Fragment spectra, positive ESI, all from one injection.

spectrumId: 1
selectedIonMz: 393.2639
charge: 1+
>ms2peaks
	[83.049,511] C5H7O+
	[95.086,659] C7H11+
	[123.080,999] C8H11O+
	[189.164,783] C14H21+
	[233.154,738] C15H21O2+ (C8H16O3 lost)
	[251.164,416] C15H23O3+ (C8H14O2 lost)
	[261.148,577] C16H21O3+ (C7H16O2 lost)
	[279.159,498] C16H23O4+ (C7H14O lost)
	[347.258,776] C22H35O3+ (CH2O2 lost)
	[375.253,502] C23H35O4+ (H2O lost)
Result: Composition C23H37O5+; not identified further. Retention 629 s.

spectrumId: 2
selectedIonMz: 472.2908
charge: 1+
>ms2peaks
	[181.086,145] C10H13O3+
	[213.112,227] C11H17O4+
	[349.238,107] C21H33O4+ (C3H9NO4 lost)
	[359.222,194] C22H31O4+ (C2H11NO4 lost)
	[377.233,784] C22H33O5+ (C2H9NO3 lost)
	[387.217,92] C23H31O5+ (CH11NO3 lost)
	[395.243,190] C22H35O6+ (C2H7NO2 lost)
	[405.228,999] C23H33O6+ (CH9NO2 lost)
	[423.238,375] C23H35O7+ (CH7NO lost)
	[455.264,105] C24H39O8+ (NH3 lost)
Result: C24H42NO8+; most likely C24H38O8 as [M+NH4]+. No structure assigned. Retention 608 s.

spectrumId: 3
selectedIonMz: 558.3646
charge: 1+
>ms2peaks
	[99.081,456] C6H11O+
	[101.060,999] C5H9O2+
	[119.070,176] C5H11O3+
	[187.131,124]
	[233.190,203] C16H25O+
	[261.185,222] C17H25O2+
	[289.180,161] C18H25O3+
	[307.190,188] C18H27O4+
	[423.274,419] C24H39O6+ (C5H13NO3 lost)
	[541.338,698] C29H49O9+ (NH3 lost)
Result: C29H52NO9+; most likely C29H48O9 as [M+NH4]+. No structure assigned. Retention 643 s.

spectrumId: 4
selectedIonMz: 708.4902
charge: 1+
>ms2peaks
	[87.044,276] C4H7O2+
	[89.060,999] C4H9O2+
	[120.081,148]
	[133.086,611] C6H13O3+
	[147.081,138] C10H11O+
	[177.112,255] C8H17O4+
	[233.190,233] C16H25O+
	[270.316,249] C18H40N+
	[277.216,298] C18H29O2+
	[342.317,298] C24H40N+
Result: Composition C36H70NO12+; not identified further. Retention 621 s.

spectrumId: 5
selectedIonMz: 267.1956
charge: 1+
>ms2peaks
	[107.086,297] C8H11+ (C8H16O3 lost)
	[109.101,541] C8H13+ (C8H14O3 lost)
	[121.101,340] C9H13+ (C7H14O3 lost)
	[123.081,547] C8H11O+ (C8H16O2 lost)
	[123.117,830] C9H15+ (C7H12O3 lost)
	[151.112,299] C10H15O+ (C6H12O2 lost)
	[163.148,414] C12H19+ (C4H8O3 lost)
	[179.180,316] C13H23+ (C3H4O3 lost)
	[207.175,797] C14H23O+ (C2H4O2 lost)
	[225.185,999] C14H25O2+ (C2H2O lost)
Result: Composition C16H27O3+; not identified further. Retention 595 s.

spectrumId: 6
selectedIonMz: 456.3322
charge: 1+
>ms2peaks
	[251.201,279] C16H27O2+
	[311.222,368] C18H31O4+ (C7H15NO2 lost)
	[343.264,368] C23H35O2+ (C2H11NO4 lost)
	[361.274,792] C23H37O3+ (C2H9NO3 lost)
	[371.259,261] C24H35O3+ (CH11NO3 lost)
	[389.269,999] C24H37O4+ (CH9NO2 lost)
	[393.300,432] C24H41O4+ (CH5NO2 lost)
	[407.280,330] C24H39O5+ (CH7NO lost)
	[415.246,315]
	[439.306,253] C25H43O6+ (NH3 lost)
Result: C25H46NO6+; most likely C25H42O6 as [M+NH4]+. No structure assigned. Retention 629 s.

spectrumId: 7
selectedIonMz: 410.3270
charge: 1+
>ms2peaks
	[81.070,122] C6H9+
	[95.086,29]
	[123.117,999] C9H15+
	[137.133,35]
	[333.279,26]
Result: Composition C24H44NO4+; not identified further. Retention 656 s.

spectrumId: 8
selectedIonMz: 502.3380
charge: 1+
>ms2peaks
	[123.117,300] C9H15+
	[151.112,309] C10H15O+
	[219.138,607] C14H19O2+
	[311.201,421]
	[329.211,424]
	[357.207,319]
	[361.238,704]
	[371.222,426] C23H31O4+ (C3H17NO4 lost)
	[389.233,999] C23H33O5+ (C3H15NO3 lost)
	[421.259,637] C24H37O6+ (C2H11NO2 lost)
Result: C26H48NO8+; most likely C26H44O8 as [M+NH4]+. No structure assigned. Retention 647 s.

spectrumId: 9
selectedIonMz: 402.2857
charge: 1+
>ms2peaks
	[123.117,383] C9H15+
	[129.091,402] C7H13O2+
	[151.112,403] C10H15O+
	[169.122,248] C10H17O2+
	[183.138,332] C11H19O2+
	[243.175,516]
	[261.185,782]
	[271.169,547] C18H23O2+ (C3H17NO4 lost)
	[289.180,662] C18H25O3+ (C3H15NO3 lost)
	[321.206,999] C19H29O4+ (C2H11NO2 lost)
Result: C21H40NO6+; most likely C21H36O6 as [M+NH4]+. No structure assigned. Retention 637 s.

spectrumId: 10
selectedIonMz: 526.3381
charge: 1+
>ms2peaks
	[81.070,105] C6H9+
	[99.081,166] C6H11O+
	[185.117,999] C10H17O3+
	[233.190,144] C16H25O+
	[243.175,67] C17H23O+
	[261.185,135] C17H25O2+
	[289.180,85] C18H25O3+
	[307.190,81] C18H27O4+
	[423.275,748] C24H39O6+ (C4H9NO2 lost)
	[509.312,213] C28H45O8+ (NH3 lost)
Result: C28H48NO8+; most likely C28H44O8 as [M+NH4]+. No structure assigned. Retention 644 s.

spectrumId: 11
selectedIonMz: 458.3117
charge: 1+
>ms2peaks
	[185.118,275] C10H17O3+
	[189.164,373] C14H21+
	[193.159,151] C13H21O+
	[261.186,209]
	[345.242,160] C22H33O3+ (C2H11NO4 lost)
	[373.238,438] C23H33O4+ (CH11NO3 lost)
	[391.249,999] C23H35O5+ (CH9NO2 lost)
	[423.277,251]
	[440.390,184]
	[441.286,561] C24H41O7+ (NH3 lost)
Result: Tentative composition C24H44NO7+. Retention 605 s.

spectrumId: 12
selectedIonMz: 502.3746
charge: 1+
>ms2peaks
	[85.101,217] C6H13+
	[89.060,999]
	[121.065,654] C8H9O+
	[133.086,667]
	[165.091,439] C10H13O2+
	[177.113,178]
	[247.206,186] C17H27O+
	[291.232,360]
	[359.207,435] C18H31O7+ (C9H21N lost)
	[485.348,200] C27H49O7+ (NH3 lost)
Result: Composition C27H52NO7+; not identified further. Retention 644 s.

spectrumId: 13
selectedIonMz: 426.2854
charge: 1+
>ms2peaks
	[151.112,170] C10H15O+
	[189.164,597] C14H21+
	[207.102,174] C12H15O3+
	[219.138,180] C14H19O2+
	[263.164,161] C16H23O3+ (C7H17NO3 lost)
	[327.232,164] C22H31O2+ (CH9NO4 lost)
	[345.243,218] C22H33O3+ (CH7NO3 lost)
	[363.253,170] C22H35O4+ (CH5NO2 lost)
	[373.238,550] C23H33O4+ (2 H2O + NH3 lost)
	[391.248,999] C23H35O5+ (H2O + NH3 lost)
Result: C23H40NO6+; most likely C23H36O6 as [M+NH4]+. No structure assigned. Retention 623 s.

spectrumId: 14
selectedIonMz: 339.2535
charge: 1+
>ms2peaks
	[81.070,193] C6H9+
	[83.086,186] C6H11+
	[109.101,339] C8H13+
	[123.117,601] C9H15+
	[151.112,226] C10H15O+ (C10H20O3 lost)
	[275.237,231] C19H31O+ (CH2O2 + H2O lost)
	[293.248,386] C19H33O2+ (CH2O2 lost)
	[303.232,254] C20H31O2+ (2 H2O lost)
	[321.244,367] C20H33O3+ (H2O lost)
	[339.252,999] C20H35O4+ precursor
Result: C20H35O4+; most likely C20H34O4 as [M+H]+. No structure assigned. Retention 641 s.

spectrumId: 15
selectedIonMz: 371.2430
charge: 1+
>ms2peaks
	[139.075,291] C8H11O2+
	[233.190,935] C16H25O+ (C4H10O5 lost)
	[243.174,368] C17H23O+ (C3H12O5 lost)
	[251.201,338] C16H27O2+ (C4H8O4 lost)
	[261.185,892] C17H25O2+ (C3H10O4 lost)
	[279.195,464] C17H27O3+ (C3H8O3 lost)
	[289.180,999] C18H25O3+ (C2H10O3 lost)
	[293.211,270] C18H29O3+ (C2H6O3 lost)
	[307.190,517] C18H27O4+ (C2H8O2 lost)
	[321.206,292] C19H29O4+ (CH6O2 lost)
Result: C20H35O6+; most likely C20H34O6 as [M+H]+. No structure assigned. Retention 617 s.

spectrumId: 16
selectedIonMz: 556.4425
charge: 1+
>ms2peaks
	[85.101,298] C6H13+
	[89.060,969] C4H9O2+
	[97.101,114] C7H13+
	[101.096,117] C6H13O+
	[115.112,581] C7H15O+
	[117.091,455] C6H13O2+
	[133.086,639] C6H13O3+
	[173.154,999] C10H21O2+
	[177.113,251] C8H17O4+
	[539.418,128]
Result: C28H62NO9+; most likely C28H58O9 as [M+NH4]+. No structure assigned. Retention 634 s.

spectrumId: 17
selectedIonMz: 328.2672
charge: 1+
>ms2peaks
	[81.070,861] C6H9+
	[83.086,524] C6H11+
	[95.086,944] C7H11+
	[97.101,393] C7H13+
	[109.101,721] C8H13+
	[114.091,361] C6H12NO+
	[123.117,402] C9H15+
	[245.227,835] C18H29+ (CH9NOS lost)
	[263.237,999] C18H31O+ (CH7NS lost)
	[280.264,690] C18H34NO+ (CH4S lost)
Result: Tentative composition C19H38NOS+. This ion alone may not settle the call. Retention 658 s.

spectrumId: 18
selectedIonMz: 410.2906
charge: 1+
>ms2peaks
	[123.081,365] C8H11O+
	[189.164,278] C14H21+
	[191.107,269] C12H15O2+
	[233.154,292] C15H21O2+ (C8H19NO3 lost)
	[335.222,461] C20H31O4+ (C3H9NO lost)
	[347.259,467] C22H35O3+ (CH5NO2 lost)
	[357.243,294] C23H33O3+ (2 H2O + NH3 lost)
	[375.254,857] C23H35O4+ (H2O + NH3 lost)
	[392.332,278]
	[393.264,999] C23H37O5+ (NH3 lost)
Result: C23H40NO5+; most likely C23H36O5 as [M+NH4]+. No structure assigned. Retention 630 s.

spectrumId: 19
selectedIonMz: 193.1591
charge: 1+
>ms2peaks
	[95.086,171] C7H11+ (C6H10O lost)
	[109.101,482] C8H13+ (C5H8O lost)
	[121.101,149] C9H13+ (C4H8O lost)
	[123.117,250] C9H15+ (C4H6O lost)
	[135.117,172] C10H15+ (C3H6O lost)
	[137.096,193] C9H13O+ (C4H8 lost)
	[151.112,142] C10H15O+ (C3H6 lost)
	[165.164,191] C12H21+ (CO lost)
	[175.149,126] C13H19+ (H2O lost)
	[193.159,999] C13H21O+ precursor
Result: Level 3: related to the [M+H-H2O]+ ion of 3-(2-methylpropyl)-3a,4,5,6-tetrahydro-2-benzofuran-1(3h)-one, CC(C)CC1OC(=O)C2=CCCCC21, with +CH4 (+16.0313 Da). That gives C13H21O+. The scaffold is a hypothesis. Retention 591 s.

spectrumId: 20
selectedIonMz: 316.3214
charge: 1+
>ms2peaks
	[85.101,96] C6H13+
	[88.076,514]
	[106.086,999]
	[109.101,38]
	[121.101,46] C9H13+ (C10H29NO2 lost)
	[221.191,62]
	[256.169,42]
	[267.197,49]
	[298.254,54]
	[298.310,62]
Result: Composition C19H42NO2+; not identified further. Retention 589 s.

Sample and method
Source given for the study: environmental samples
Instrument: Q Exactive
Sample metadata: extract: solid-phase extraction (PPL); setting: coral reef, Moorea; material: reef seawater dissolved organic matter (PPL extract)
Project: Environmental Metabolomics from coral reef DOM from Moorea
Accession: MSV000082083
